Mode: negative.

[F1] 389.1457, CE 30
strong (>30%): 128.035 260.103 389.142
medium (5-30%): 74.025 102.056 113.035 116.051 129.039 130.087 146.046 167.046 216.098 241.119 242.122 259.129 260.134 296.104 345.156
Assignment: Ion formula C18H21N4O6-; adduct and structure open. Elutes at 194 s.
Peak formulas, by exact mass: 389.142 = C18H21N4O6- (precursor); 345.156 = C17H21N4O4- loss of CO2; 296.104 = C16H14N3O3- loss of C2H7NO3; 260.103 = C13H14N3O3- loss of C5H7NO3; 241.119 = C11H17N2O4- loss of C7H4N2O2; 216.098 = C8H14N3O4- loss of C10H7NO2; 167.046 = C7H7N2O3-; 146.046 = C5H8NO4-; 130.087 = C6H12NO2-; 128.035 = C5H6NO3-; 116.051 = C8H6N-; 113.035 = C4H5N2O2-; 102.056 = C4H8NO2-; 74.025 = C2H4NO2-

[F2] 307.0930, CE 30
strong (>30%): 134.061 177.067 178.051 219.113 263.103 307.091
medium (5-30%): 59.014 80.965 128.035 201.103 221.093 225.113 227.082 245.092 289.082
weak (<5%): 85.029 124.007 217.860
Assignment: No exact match. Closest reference: 2-(phenylcarbonylamino)pentanedioic acid, O=C(O)CCC(NC(=O)c1ccccc1)C(=O)O ([M-H]- 250.0721), shifted by +57.0215 (+C2H3NO). Ion C14H15N2O6-, neutral C14H16N2O6. The link is tentative. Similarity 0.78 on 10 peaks. Elutes at 195 s.
Peak formulas, by exact mass: 307.091 = C14H15N2O6- (precursor); 289.082 = C14H13N2O5- loss of H2O; 263.103 = C13H15N2O4- loss of CO2; 245.092 = C13H13N2O3- loss of CH2O3; 227.082 = C13H11N2O2- loss of CH4O4; 219.113 = C12H15N2O2- loss of C2O4; 178.051 = C9H8NO3- loss of C5H7NO3; 177.067 = C9H9N2O2- loss of C5H6O4; 128.035 = C5H6NO3- loss of C9H9NO3; 85.029 = C4H5O2-; 59.014 = C2H3O2-

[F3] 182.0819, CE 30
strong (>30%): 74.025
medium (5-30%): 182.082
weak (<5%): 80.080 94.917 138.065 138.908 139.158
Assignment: C9H12NO3-; most likely C9H13NO3 as [M-H]-. No structure assigned. Elutes at 195 s.
Peak formulas, by exact mass: 182.082 = C9H12NO3- (precursor); 74.025 = C2H4NO2- loss of C7H8O

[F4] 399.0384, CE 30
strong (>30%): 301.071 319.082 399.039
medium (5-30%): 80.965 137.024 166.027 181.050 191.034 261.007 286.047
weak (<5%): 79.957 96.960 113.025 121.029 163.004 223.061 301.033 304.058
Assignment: Tentative composition C16H15O10S-. Elutes at 196 s.
Peak formulas, by exact mass: 399.039 = C16H15O10S- (precursor); 319.082 = C16H15O7- loss of SO3; 301.071 = C16H13O6- loss of H2O4S; 261.007 = C9H9O7S- loss of C7H6O3; 223.061 = C11H11O5- loss of C5H4O5S; 191.034 = C10H7O4-; 181.050 = C9H9O4-; 137.024 = C7H5O3-; 80.965 = HO3S-

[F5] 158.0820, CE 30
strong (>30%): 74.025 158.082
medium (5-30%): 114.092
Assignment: C7H12NO3-; most likely C7H13NO3 as [M-H]-. No structure assigned. Elutes at 196 s.
Peak formulas, by exact mass: 158.082 = C7H12NO3- (precursor); 114.092 = C6H12NO- loss of CO2; 74.025 = C2H4NO2- loss of C5H8O
Ranked candidates for C7H13NO3 [M-H]-: 8% Isovalerylglycine, CC(C)CC(=O)NCC(=O)O; 7% Gly-C5:0, CCCCC(=O)NCC(=O)O; 5% 2-methylbutyrylglycine, CCC(C)C(=O)NCC(=O)O; 80% something else

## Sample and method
Source: Mus musculus
Mass spectrometer: Thermo Orbitrap Exploris 120
Strain: C57BL/6J
Time: 8 weeks
Extract: 80% methanol-water
Material: ileal contents
Treatment: saline control (gavage)
Dose: 0 mg/kg
Project: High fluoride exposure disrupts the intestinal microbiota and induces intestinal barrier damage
